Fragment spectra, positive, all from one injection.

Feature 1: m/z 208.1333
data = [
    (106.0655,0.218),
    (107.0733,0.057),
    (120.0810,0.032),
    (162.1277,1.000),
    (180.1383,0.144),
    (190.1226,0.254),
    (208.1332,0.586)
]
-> Composition C12H18NO2+; not identified further. Likely class: Pyridines and derivatives. Estimated probability 1.00. RT = 179 s.
Peak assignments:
- m/z 106.0655 C7H8N+ (loss of C5H10O2)
- m/z 162.1277 C11H16N+ (loss of CH2O2)
- m/z 180.1383 C11H18NO+ (loss of CO)
- m/z 190.1226 C12H16NO+ (loss of H2O)
- m/z 208.1332 precursor

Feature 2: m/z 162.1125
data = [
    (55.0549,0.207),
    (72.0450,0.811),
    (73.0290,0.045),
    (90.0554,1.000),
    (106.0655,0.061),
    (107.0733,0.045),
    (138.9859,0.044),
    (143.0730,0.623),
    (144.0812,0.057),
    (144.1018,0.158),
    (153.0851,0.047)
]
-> Composition C7H16NO3+; not identified further. Estimated probability 0.98. RT = 180 s.
Peak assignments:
- m/z 55.0549 C4H7+ (loss of C3H9NO3)
- m/z 72.0450 C3H6NO+ (loss of C4H10O2)
- m/z 73.0290 C3H5O2+ (loss of C4H11NO)
- m/z 90.0554 C3H8NO2+ (loss of C4H8O)
- m/z 144.1018 C7H14NO2+ (loss of H2O)

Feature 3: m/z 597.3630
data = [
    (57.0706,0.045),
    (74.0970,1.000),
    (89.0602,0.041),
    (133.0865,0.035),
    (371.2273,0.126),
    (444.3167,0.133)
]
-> Unassigned. RT = 180 s

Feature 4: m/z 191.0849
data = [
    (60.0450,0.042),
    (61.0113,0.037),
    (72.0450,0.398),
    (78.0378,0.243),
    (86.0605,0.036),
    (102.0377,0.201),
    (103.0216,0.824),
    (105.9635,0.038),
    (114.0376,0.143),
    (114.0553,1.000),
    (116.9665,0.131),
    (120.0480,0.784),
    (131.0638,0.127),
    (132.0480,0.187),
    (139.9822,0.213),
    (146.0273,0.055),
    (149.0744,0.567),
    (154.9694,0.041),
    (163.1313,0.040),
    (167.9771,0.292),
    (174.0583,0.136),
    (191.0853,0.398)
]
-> Composition C7H15N2O2S+; not identified further. Likely class: Carboxylic acids and derivatives. Estimated probability 1.00. RT = 181 s.
Peak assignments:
- m/z 60.0450 C2H6NO+ (loss of C5H9NOS)
- m/z 72.0450 C3H6NO+ (loss of C4H9NOS)
- m/z 78.0378 C2H8NS+ (loss of C5H7NO2)
- m/z 102.0377 C4H8NS+ (loss of C3H7NO2)
- m/z 103.0216 C4H7OS+ (loss of C3H8N2O)
- m/z 114.0376 C5H8NS+ (loss of C2H7NO2)
- m/z 114.0553 C5H8NO2+ (loss of C2H7NS)
- m/z 120.0480 C4H10NOS+ (loss of C3H5NO)
- m/z 131.0638 C5H11N2S+ (loss of C2H4O2)
- m/z 132.0480 C5H10NOS+ (loss of C2H5NO)
- m/z 146.0273 C5H8NO2S+ (loss of C2H7N)
- m/z 149.0744 C5H13N2OS+ (loss of C2H2O)
- m/z 174.0583 C7H12NO2S+ (loss of NH3)
- m/z 191.0853 precursor

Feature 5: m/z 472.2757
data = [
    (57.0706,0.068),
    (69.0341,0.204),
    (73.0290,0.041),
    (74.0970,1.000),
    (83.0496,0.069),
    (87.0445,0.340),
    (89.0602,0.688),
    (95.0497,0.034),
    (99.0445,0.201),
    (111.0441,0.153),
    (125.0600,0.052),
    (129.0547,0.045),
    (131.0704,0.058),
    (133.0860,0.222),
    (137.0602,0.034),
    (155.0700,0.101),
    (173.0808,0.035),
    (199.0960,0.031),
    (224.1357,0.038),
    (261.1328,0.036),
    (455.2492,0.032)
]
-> Composition C20H42NO11+; not identified further. Estimated probability 0.97. RT = 182 s.
Peak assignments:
- m/z 57.0706 C4H9+
- m/z 69.0341 C4H5O+
- m/z 73.0290 C3H5O2+
- m/z 83.0496 C5H7O+
- m/z 87.0445 C4H7O2+
- m/z 89.0602 C4H9O2+
- m/z 99.0445 C5H7O2+
- m/z 111.0441 C6H7O2+
- m/z 125.0600 C7H9O2+
- m/z 129.0547 C6H9O3+
- m/z 131.0704 C6H11O3+
- m/z 133.0860 C6H13O3+
- m/z 155.0700 C8H11O3+

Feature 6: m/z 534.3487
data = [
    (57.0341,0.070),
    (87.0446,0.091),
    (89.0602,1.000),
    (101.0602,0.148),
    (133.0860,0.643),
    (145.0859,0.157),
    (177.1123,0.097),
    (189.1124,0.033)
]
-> Likely formula C23H48O12 ([M+NH4]+, ion C23H52NO12+). Estimated probability 0.95. RT = 184 s.
Peak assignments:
- m/z 57.0341 C3H5O+
- m/z 87.0446 C4H7O2+
- m/z 89.0602 C4H9O2+
- m/z 101.0602 C5H9O2+
- m/z 133.0860 C6H13O3+
- m/z 145.0859 C7H13O3+
- m/z 177.1123 C8H17O4+
Candidates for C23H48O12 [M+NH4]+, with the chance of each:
- COCCOCCOCCOCCOCCOCCOCCOCCOCCOCCOCCO, p=17%
- CC(O)COCCOCCOCCOCCOCCOCCOCCOCCOCCOCCO, p=8%
- something else, p=75%

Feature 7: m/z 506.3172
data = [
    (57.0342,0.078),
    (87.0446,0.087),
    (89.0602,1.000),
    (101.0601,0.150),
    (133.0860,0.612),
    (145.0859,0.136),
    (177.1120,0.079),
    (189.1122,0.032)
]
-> Likely formula C21H44O12 ([M+NH4]+, ion C21H48NO12+). Estimated probability 0.98. RT = 184 s.
Peak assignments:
- m/z 57.0342 C3H5O+
- m/z 87.0446 C4H7O2+
- m/z 89.0602 C4H9O2+
- m/z 101.0601 C5H9O2+
- m/z 133.0860 C6H13O3+
- m/z 145.0859 C7H13O3+
- m/z 177.1120 C8H17O4+
Candidates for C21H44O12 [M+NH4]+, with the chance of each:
- OCCOCCOCCOCCOCCOCC(O)COCCOCCOCCOCCO (in silico), p=6%
- OCCOCCOCCOCCOCCOCCOCC(O)COCCOCCOCCO (in silico), p=6%
- something else, p=88%

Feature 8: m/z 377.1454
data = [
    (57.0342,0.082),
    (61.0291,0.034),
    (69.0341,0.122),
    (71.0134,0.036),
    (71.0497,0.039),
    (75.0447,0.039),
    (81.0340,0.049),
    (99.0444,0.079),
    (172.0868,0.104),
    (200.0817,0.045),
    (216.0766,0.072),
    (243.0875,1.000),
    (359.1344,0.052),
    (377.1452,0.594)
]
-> Putatively Riboflavin (C17H20N4O6, [M+H]+): Cc1cc2nc3c(O)nc(=O)nc-3n(CC(O)C(O)C(O)CO)c2cc1C. Compound class: Organoheterocyclic compounds / Pteridines and derivatives. RT = 186 s.
Peak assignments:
- m/z 57.0342 C3H5O+
- m/z 61.0291 C2H5O2+
- m/z 69.0341 C4H5O+
- m/z 71.0134 C3H3O2+
- m/z 71.0497 C4H7O+
- m/z 75.0447 C3H7O2+
- m/z 81.0340 C5H5O+
- m/z 99.0444 C5H7O2+
- m/z 172.0868 C10H10N3+
- m/z 200.0817 C11H10N3O+ (loss of C6H11NO5)
- m/z 216.0766 C11H10N3O2+ (loss of C6H11NO4)
- m/z 377.1452 precursor

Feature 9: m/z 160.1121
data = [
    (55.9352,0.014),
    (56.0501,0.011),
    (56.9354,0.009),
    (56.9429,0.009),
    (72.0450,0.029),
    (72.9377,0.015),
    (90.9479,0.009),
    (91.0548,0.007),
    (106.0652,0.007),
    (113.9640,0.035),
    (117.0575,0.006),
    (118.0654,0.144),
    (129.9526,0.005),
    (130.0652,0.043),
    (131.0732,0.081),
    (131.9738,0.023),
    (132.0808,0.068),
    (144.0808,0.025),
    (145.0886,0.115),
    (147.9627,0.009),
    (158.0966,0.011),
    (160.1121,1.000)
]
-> Composition C11H14N+; not identified further. Estimated probability 1.00. RT = 186 s.
Peak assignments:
- m/z 56.0501 C3H6N+ (loss of C8H8)
- m/z 91.0548 C7H7+ (loss of C4H7N)
- m/z 106.0652 C7H8N+ (loss of C4H6)
- m/z 118.0654 C8H8N+ (loss of C3H6)
- m/z 130.0652 C9H8N+ (loss of C2H6)
- m/z 131.0732 C9H9N+•
- m/z 132.0808 C9H10N+ (loss of C2H4)
- m/z 144.0808 C10H10N+ (loss of CH4)
- m/z 145.0886 C10H11N+•
- m/z 160.1121 precursor

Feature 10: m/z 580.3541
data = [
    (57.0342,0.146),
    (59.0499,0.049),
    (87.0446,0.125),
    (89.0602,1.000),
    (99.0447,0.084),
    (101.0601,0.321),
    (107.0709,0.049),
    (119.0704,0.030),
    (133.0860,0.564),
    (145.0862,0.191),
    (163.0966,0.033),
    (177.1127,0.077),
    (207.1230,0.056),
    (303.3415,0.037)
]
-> Likely formula C24H50O14 ([M+NH4]+, ion C24H54NO14+). Estimated probability 0.99. RT = 187 s.
Peak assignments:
- m/z 57.0342 C3H5O+
- m/z 59.0499 C3H7O+
- m/z 87.0446 C4H7O2+
- m/z 89.0602 C4H9O2+
- m/z 99.0447 C5H7O2+
- m/z 101.0601 C5H9O2+
- m/z 107.0709 C4H11O3+
- m/z 133.0860 C6H13O3+
- m/z 145.0862 C7H13O3+
- m/z 177.1127 C8H17O4+
- m/z 207.1230 C9H19O5+
Candidates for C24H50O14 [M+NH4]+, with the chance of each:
- OCCOCCOCCOCCOCC(O)COCCOCC(O)COCCOCCOCCOCCO (in silico), p=12%
- something else, p=88%

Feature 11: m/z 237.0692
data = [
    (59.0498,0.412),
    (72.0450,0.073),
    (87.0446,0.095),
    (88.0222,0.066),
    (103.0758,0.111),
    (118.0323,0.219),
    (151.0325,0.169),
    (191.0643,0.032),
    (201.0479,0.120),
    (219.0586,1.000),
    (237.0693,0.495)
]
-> Likely formula C11H12N2O2S ([M+H]+, ion C11H13N2O2S+). Estimated probability 0.97. RT = 187 s.
Peak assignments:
- m/z 59.0498 C3H7O+ (loss of C8H6N2OS)
- m/z 72.0450 C3H6NO+ (loss of C8H7NOS)
- m/z 87.0446 C4H7O2+ (loss of C7H6N2S)
- m/z 88.0222 C3H6NS+ (loss of C8H7NO2)
- m/z 118.0323 C4H8NOS+ (loss of C7H5NO)
- m/z 151.0325 C7H7N2S+ (loss of C4H6O2)
- m/z 201.0479 C11H9N2S+ (loss of 2 H2O)
- m/z 219.0586 C11H11N2OS+ (loss of H2O)
- m/z 237.0693 precursor
Candidates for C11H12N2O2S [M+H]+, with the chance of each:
- 4-(1,3-benzothiazol-2-ylamino)butanoic acid, O=C(O)CCCNc1nc2ccccc2s1, p=17%
- something else, p=83%

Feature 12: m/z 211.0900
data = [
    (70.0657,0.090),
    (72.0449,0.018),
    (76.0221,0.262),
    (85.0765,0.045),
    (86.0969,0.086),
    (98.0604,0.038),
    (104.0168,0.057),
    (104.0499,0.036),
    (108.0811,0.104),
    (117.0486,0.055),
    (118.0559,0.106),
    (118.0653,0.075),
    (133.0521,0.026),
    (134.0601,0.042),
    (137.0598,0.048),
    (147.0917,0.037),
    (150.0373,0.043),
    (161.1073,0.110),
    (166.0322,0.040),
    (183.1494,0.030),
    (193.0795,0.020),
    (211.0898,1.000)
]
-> Composition C10H15N2OS+; not identified further. Estimated probability 0.91. RT = 188 s.
Peak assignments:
- m/z 70.0657 C4H8N+ (loss of C6H7NOS)
- m/z 72.0449 C3H6NO+ (loss of C7H9NS)
- m/z 76.0221 C2H6NS+ (loss of C8H9NO)
- m/z 85.0765 C4H9N2+ (loss of C6H6OS)
- m/z 86.0969 C5H12N+ (loss of C5H3NOS)
- m/z 98.0604 C5H8NO+ (loss of C5H7NS)
- m/z 104.0168 C3H6NOS+ (loss of C7H9N)
- m/z 104.0499 C7H6N+ (loss of C3H9NOS)
- m/z 108.0811 C7H10N+ (loss of C3H5NOS)
- m/z 117.0486 C4H9N2S+ (loss of C6H6O)
- m/z 118.0653 C8H8N+ (loss of C2H7NOS)
- m/z 133.0521 C8H7NO+•
- m/z 134.0601 C8H8NO+ (loss of C2H7NS)
- m/z 147.0917 C9H11N2+ (loss of CH4OS)
- m/z 150.0373 C8H8NS+ (loss of C2H7NO)
- m/z 161.1073 C10H13N2+ (loss of H2OS)
- m/z 166.0322 C8H8NOS+ (loss of C2H7N)
- m/z 193.0795 C10H13N2S+ (loss of H2O)
- m/z 211.0898 precursor

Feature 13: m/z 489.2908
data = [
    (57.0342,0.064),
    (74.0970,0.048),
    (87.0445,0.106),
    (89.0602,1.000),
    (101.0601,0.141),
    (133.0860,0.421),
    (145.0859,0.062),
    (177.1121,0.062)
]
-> Composition C21H45O12+; not identified further. Estimated probability 0.97. RT = 188 s.
Peak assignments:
- m/z 57.0342 C3H5O+
- m/z 87.0445 C4H7O2+
- m/z 89.0602 C4H9O2+
- m/z 101.0601 C5H9O2+
- m/z 133.0860 C6H13O3+
- m/z 145.0859 C7H13O3+
- m/z 177.1121 C8H17O4+

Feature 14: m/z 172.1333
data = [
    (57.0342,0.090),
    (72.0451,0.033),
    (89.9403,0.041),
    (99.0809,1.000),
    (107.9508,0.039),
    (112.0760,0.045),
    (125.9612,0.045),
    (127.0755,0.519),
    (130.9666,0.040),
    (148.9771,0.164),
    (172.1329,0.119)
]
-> Composition C9H18NO2+; not identified further. Likely class: Fatty Acyls. Estimated probability 1.00. RT = 189 s.
Peak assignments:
- m/z 57.0342 C3H5O+ (loss of C6H13NO)
- m/z 99.0809 C6H11O+ (loss of C3H7NO)
- m/z 112.0760 C6H10NO+ (loss of C3H8O)
- m/z 127.0755 C7H11O2+ (loss of C2H7N)
- m/z 172.1329 precursor

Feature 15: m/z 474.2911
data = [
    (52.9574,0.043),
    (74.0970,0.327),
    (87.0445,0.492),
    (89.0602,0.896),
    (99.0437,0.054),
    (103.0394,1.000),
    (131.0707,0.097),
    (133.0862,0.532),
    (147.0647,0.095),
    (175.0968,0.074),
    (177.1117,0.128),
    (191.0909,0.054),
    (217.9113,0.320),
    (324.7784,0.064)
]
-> Composition C20H44NO11+; not identified further. Estimated probability 0.99. RT = 191 s.
Peak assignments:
- m/z 87.0445 C4H7O2+
- m/z 89.0602 C4H9O2+
- m/z 99.0437 C5H7O2+
- m/z 103.0394 C4H7O3+
- m/z 131.0707 C6H11O3+
- m/z 133.0862 C6H13O3+
- m/z 147.0647 C6H11O4+
- m/z 175.0968 C8H15O4+
- m/z 177.1117 C8H17O4+

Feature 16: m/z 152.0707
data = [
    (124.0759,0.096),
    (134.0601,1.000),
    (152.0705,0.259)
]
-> Composition C8H10NO2+; not identified further. Estimated probability 1.00. RT = 192 s.
Peak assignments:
- m/z 124.0759 C7H10NO+ (loss of CO)
- m/z 134.0601 C8H8NO+ (loss of H2O)
- m/z 152.0705 precursor

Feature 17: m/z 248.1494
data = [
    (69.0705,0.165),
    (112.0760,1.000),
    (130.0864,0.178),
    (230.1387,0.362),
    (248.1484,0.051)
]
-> Likely formula C11H21NO5 ([M+H]+, ion C11H22NO5+). Likely class: Piperidines. Estimated probability 0.85. RT = 192 s.
Peak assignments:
- m/z 69.0705 C5H9+ (loss of C6H13NO5)
- m/z 112.0760 C6H10NO+ (loss of C5H12O4)
- m/z 130.0864 C6H12NO2+ (loss of C5H10O3)
- m/z 230.1387 C11H20NO4+ (loss of H2O)
- m/z 248.1484 precursor
Candidates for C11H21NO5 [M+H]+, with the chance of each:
- O=C(OCC(CO)(CO)CO)N1CCCCC1 (in silico), p=13%
- something else, p=87%

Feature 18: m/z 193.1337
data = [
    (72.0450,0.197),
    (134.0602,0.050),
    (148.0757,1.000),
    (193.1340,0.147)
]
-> Likely formula C11H16N2O ([M+H]+, ion C11H17N2O+). Estimated probability 0.88. RT = 192 s.
Peak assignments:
- m/z 72.0450 C3H6NO+ (loss of C8H11N)
- m/z 134.0602 C8H8NO+ (loss of C3H9N)
- m/z 148.0757 C9H10NO+ (loss of C2H7N)
- m/z 193.1340 precursor

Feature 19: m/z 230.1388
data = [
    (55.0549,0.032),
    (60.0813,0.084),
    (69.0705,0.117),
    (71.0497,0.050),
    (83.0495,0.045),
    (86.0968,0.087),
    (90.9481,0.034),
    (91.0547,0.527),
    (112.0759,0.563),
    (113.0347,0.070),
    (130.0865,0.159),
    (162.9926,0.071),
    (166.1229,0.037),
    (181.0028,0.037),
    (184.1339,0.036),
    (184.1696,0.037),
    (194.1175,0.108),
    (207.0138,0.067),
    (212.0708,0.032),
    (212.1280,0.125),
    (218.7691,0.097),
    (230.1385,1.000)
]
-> Composition C11H20NO4+; not identified further. Estimated probability 0.99. RT = 193 s.
Peak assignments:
- m/z 55.0549 C4H7+ (loss of C7H13NO4)
- m/z 60.0813 C3H10N+ (loss of C8H10O4)
- m/z 69.0705 C5H9+ (loss of C6H11NO4)
- m/z 71.0497 C4H7O+ (loss of C7H13NO3)
- m/z 83.0495 C5H7O+ (loss of C6H13NO3)
- m/z 86.0968 C5H12N+ (loss of C6H8O4)
- m/z 91.0547 C7H7+ (loss of C4H13NO4)
- m/z 112.0759 C6H10NO+ (loss of C5H10O3)
- m/z 130.0865 C6H12NO2+ (loss of C5H8O2)
- m/z 166.1229 C10H16NO+ (loss of CH2O2 + H2O)
- m/z 184.1339 C10H18NO2+ (loss of CH2O2)
- m/z 194.1175 C11H16NO2+ (loss of 2 H2O)
- m/z 212.1280 C11H18NO3+ (loss of H2O)
- m/z 230.1385 precursor

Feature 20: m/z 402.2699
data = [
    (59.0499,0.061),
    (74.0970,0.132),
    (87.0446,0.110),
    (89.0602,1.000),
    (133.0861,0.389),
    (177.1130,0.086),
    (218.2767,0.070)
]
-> Likely formula C17H36O9 ([M+NH4]+, ion C17H40NO9+). Likely class: Organooxygen compounds. Estimated probability 0.97. RT = 195 s.
Peak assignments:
- m/z 59.0499 C3H7O+
- m/z 87.0446 C4H7O2+
- m/z 89.0602 C4H9O2+
- m/z 133.0861 C6H13O3+
- m/z 177.1130 C8H17O4+
Candidates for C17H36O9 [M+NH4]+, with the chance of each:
- COCCOCCOCCOCCOCCOCCOCCOCCO, p=23%
- OCCOCCOCCOCCCOCCOCCOCCOCCO (in silico), p=6%
- OCCOCCOCCCOCCOCCOCCOCCOCCO (in silico), p=3%
- something else, p=68%

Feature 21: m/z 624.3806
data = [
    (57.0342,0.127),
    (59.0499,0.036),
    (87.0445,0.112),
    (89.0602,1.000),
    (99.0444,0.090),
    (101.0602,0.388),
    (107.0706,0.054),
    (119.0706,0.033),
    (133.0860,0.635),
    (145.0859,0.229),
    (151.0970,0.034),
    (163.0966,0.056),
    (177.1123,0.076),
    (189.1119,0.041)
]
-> Likely formula C26H54O15 ([M+NH4]+, ion C26H58NO15+). Estimated probability 0.96. RT = 195 s.
Peak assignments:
- m/z 57.0342 C3H5O+
- m/z 87.0445 C4H7O2+
- m/z 89.0602 C4H9O2+
- m/z 99.0444 C5H7O2+
- m/z 101.0602 C5H9O2+
- m/z 107.0706 C4H11O3+
- m/z 133.0860 C6H13O3+
- m/z 145.0859 C7H13O3+
- m/z 163.0966 C7H15O4+
- m/z 177.1123 C8H17O4+
- m/z 189.1119 C9H17O4+

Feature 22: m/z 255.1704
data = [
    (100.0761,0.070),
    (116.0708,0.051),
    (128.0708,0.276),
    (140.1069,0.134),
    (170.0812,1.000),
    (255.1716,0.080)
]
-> Ion formula probably C13H23N2O3+. Estimated probability 0.69. RT = 196 s.
Peak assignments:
- m/z 100.0761 C5H10NO+ (loss of C8H13NO2)
- m/z 116.0708 C5H10NO2+ (loss of C8H13NO)
- m/z 128.0708 C6H10NO2+ (loss of C7H13NO)
- m/z 140.1069 C8H14NO+ (loss of C5H9NO2)
- m/z 170.0812 C8H12NO3+ (loss of C5H11N)
- m/z 255.1716 precursor

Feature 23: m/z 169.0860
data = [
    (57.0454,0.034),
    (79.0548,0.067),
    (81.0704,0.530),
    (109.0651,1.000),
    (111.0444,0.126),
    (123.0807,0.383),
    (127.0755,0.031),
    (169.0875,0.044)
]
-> Likely formula C9H12O3 ([M+H]+, ion C9H13O3+). Estimated probability 0.82. RT = 196 s.
Peak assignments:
- m/z 79.0548 C6H7+ (loss of C3H6O3)
- m/z 81.0704 C6H9+ (loss of C3H4O3)
- m/z 109.0651 C7H9O+ (loss of C2H4O2)
- m/z 111.0444 C6H7O2+ (loss of C3H6O)
- m/z 123.0807 C8H11O+ (loss of CH2O2)
- m/z 169.0875 precursor
Candidates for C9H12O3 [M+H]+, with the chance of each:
- 3-methyl-2-(3-oxobutyl)-2H-furan-5-one, CC(=O)CCC1OC(=O)C=C1C, p=27%
- 3,5-dimethyl-5-(2-oxopropyl)furan-2-one, CC(=O)CC1(C)C=C(C)C(=O)O1, p=14%
- CC(=O)CCC1=C(C)COC1=O (in silico), p=5%
- something else, p=54%

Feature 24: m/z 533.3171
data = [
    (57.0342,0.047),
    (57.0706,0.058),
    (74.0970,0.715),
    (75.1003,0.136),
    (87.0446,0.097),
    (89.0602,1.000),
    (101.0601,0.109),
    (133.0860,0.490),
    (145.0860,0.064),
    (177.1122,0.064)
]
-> Composition C23H49O13+; not identified further. Estimated probability 0.99. RT = 198 s.
Peak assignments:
- m/z 57.0342 C3H5O+
- m/z 57.0706 C4H9+
- m/z 87.0446 C4H7O2+
- m/z 89.0602 C4H9O2+
- m/z 101.0601 C5H9O2+
- m/z 133.0860 C6H13O3+
- m/z 145.0860 C7H13O3+
- m/z 177.1122 C8H17O4+

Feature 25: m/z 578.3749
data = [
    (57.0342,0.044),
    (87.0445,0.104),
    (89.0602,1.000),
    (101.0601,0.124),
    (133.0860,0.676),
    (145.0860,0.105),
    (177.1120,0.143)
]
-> Level 3: related to the [M+NH4]+ ion of undecaethylene glycol, OCCOCCOCCOCCOCCOCCOCCOCCOCCOCCOCCO, with +C3H6O (+58.0419 Da). So [M+NH4]+ of C25H52O13. The scaffold is a hypothesis. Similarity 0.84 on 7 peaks. RT = 198 s.
Peak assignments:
- m/z 87.0445 C4H7O2+
- m/z 89.0602 C4H9O2+
- m/z 133.0860 C6H13O3+
- m/z 145.0860 C7H13O3+
- m/z 177.1120 C8H17O4+

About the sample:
MS platform: Q Exactive HF
Study design: Exo-metabolomics of culture supernatant from iron oxidizing bacteria, compared with medium blanks. Supernatants were solid phase extracted and analysed by untargeted LC-MS/MS.
Preparation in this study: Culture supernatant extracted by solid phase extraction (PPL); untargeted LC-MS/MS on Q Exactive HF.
Sample: material: culture supernatant; extract: solid phase extraction (PPL)
Project: Iron Oxidizing Bacteria Exo-Metabolomics
